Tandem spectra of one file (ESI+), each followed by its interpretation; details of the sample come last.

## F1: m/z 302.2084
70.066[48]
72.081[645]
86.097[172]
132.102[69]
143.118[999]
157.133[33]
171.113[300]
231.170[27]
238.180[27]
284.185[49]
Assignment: Likely formula C14H27N3O4 ([M+H]+, ion C14H28N3O4+). (p = 1.00). Observed at 2.1 min.
Peak formulas, by exact mass: 171.113: C8H15N2O2+ | 143.118: C7H15N2O+ | 132.102: C6H14NO2+ | 86.097: C5H12N+ | 72.081: C4H10N+ | 70.066: C4H8N+
Candidates for C14H27N3O4 [M+H]+, with the chance of each: Ala-Val-Ile, CCC(C)C(NC(=O)C(NC(=O)C(C)N)C(C)C)C(=O)O (0.18) | Ala-Val-Leu, CC(C)CC(NC(=O)C(NC(=O)C(C)N)C(C)C)C(=O)O (0.12) | other (0.70)

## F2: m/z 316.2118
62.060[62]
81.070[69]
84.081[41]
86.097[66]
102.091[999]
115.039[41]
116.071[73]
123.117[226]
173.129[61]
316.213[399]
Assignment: Likely formula C16H29NO5 ([M+H]+, ion C16H30NO5+). Class: Fatty Acyls. (p = 0.96). Observed at 2.1 min.
Peak formulas, by exact mass: 316.213: C16H30NO5+ (precursor) | 123.117: C9H15+ | 116.071: C5H10NO2+ | 115.039: C5H7O3+ | 102.091: C5H12NO+ | 86.097: C5H12N+ | 84.081: C5H10N+ | 81.070: C6H9+ | 62.060: C2H8NO+
Candidates for C16H29NO5 [M+H]+, with the chance of each: COC(=O)CCC(=O)OCCN1C(C)(C)CC(O)CC1(C)C (0.10) | CC1(C)CC(OC(=O)CCCC(=O)O)CC(C)(C)N1CCO (in silico) (0.04) | COC(=O)CCC(=O)OC1CC(C)(C)N(CCO)C(C)(C)C1 (in silico) (0.04) | other (0.82)

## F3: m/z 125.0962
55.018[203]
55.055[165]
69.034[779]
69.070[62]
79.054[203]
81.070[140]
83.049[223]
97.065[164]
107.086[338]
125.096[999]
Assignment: Composition C8H13O+; not identified further. (p = 1.00). Observed at 2.2 min.
Peak formulas, by exact mass: 125.096: C8H13O+ (precursor) | 107.086: C8H11+ (loss of H2O) | 97.065: C6H9O+ (loss of C2H4) | 83.049: C5H7O+ (loss of C3H6) | 81.070: C6H9+ (loss of C2H4O) | 79.054: C6H7+ (loss of C2H6O) | 69.070: C5H9+ (loss of C3H4O) | 69.034: C4H5O+ (loss of C4H8) | 55.055: C4H7+ (loss of C4H6O) | 55.018: C3H3O+ (loss of C5H10)

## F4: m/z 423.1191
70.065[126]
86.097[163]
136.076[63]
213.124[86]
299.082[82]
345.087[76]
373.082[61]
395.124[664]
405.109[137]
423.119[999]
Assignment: Likely formula C22H18N2O7 ([M+H]+, ion C22H19N2O7+). (p = 0.87). Observed at 2.2 min.
Peak formulas, by exact mass: 423.119: C22H19N2O7+ (precursor) | 405.109: C22H17N2O6+ (loss of H2O) | 395.124: C21H19N2O6+ (loss of CO) | 373.082: C21H13N2O5+ (loss of CH6O2) | 345.087: C20H13N2O4+ (loss of C2H6O3) | 299.082: C19H11N2O2+ | 136.076: C8H10NO+ | 70.065: C4H8N+

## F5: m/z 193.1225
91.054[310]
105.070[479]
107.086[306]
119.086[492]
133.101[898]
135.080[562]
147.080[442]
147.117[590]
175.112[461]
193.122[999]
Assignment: Composition C12H17O2+; not identified further. (p = 1.00). Observed at 2.2 min.
Peak formulas, by exact mass: 193.122: C12H17O2+ (precursor) | 175.112: C12H15O+ (loss of H2O) | 147.080: C10H11O+ (loss of C2H6O) | 135.080: C9H11O+ (loss of C3H6O) | 119.086: C9H11+ (loss of C3H6O2) | 107.086: C8H11+ (loss of C4H6O2) | 105.070: C8H9+ (loss of C4H8O2) | 91.054: C7H7+

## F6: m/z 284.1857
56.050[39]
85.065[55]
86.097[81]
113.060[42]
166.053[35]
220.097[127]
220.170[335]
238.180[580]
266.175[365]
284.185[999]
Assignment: Composition C15H26NO4+; not identified further. Class: Carboxylic acids and derivatives. (p = 0.99). Observed at 2.2 min.
Peak formulas, by exact mass: 284.185: C15H26NO4+ (precursor) | 266.175: C15H24NO3+ (loss of H2O) | 238.180: C14H24NO2+ (loss of CH2O2) | 220.170: C14H22NO+ (loss of CH2O2 + H2O) | 113.060: C6H9O2+ | 86.097: C5H12N+ | 85.065: C5H9O+ | 56.050: C3H6N+

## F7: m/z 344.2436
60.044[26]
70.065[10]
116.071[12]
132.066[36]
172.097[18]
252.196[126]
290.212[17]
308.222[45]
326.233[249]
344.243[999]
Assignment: Likely formula C18H33NO5 ([M+H]+, ion C18H34NO5+). (p = 0.95). Observed at 2.2 min.
Peak formulas, by exact mass: 344.243: C18H34NO5+ (precursor) | 326.233: C18H32NO4+ (loss of H2O) | 308.222: C18H30NO3+ (loss of 2 H2O) | 290.212: C18H28NO2+ (loss of 3 H2O) | 252.196: C15H26NO2+ (loss of C3H8O3) | 172.097: C8H14NO3+ | 132.066: C5H10NO3+ | 116.071: C5H10NO2+ | 70.065: C4H8N+ | 60.044: C2H6NO+
Candidates for C18H33NO5 [M+H]+, with the chance of each: O=C(CCCCO)CCCCC=CCCC1NC(CO)C(O)C1O (0.30) | O=C(CCCO)CCCCCC=CCCC1NC(CO)C(O)C1O (0.14) | other (0.56)

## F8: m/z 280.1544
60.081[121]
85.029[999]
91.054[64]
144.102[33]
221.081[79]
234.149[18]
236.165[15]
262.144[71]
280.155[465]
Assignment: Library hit: Phenylacetyl-carnitine; C15H22NO4; [M]+; C[N+](C)(C)CC(CC(=O)O)OC(=O)Cc1ccccc1. Observed at 2.2 min.
Peak formulas, by exact mass: 280.155: C15H22NO4+ (precursor) | 221.081: C12H13O4+ (loss of C3H9N) | 144.102: C7H14NO2+ | 91.054: C7H7+ benzyl/tropylium | 85.029: C4H5O2+ acylcarnitine marker | 60.081: C3H10N+ protonated trimethylamine

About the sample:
Source given for the study: environmental samples
MS platform: Q Exactive
Study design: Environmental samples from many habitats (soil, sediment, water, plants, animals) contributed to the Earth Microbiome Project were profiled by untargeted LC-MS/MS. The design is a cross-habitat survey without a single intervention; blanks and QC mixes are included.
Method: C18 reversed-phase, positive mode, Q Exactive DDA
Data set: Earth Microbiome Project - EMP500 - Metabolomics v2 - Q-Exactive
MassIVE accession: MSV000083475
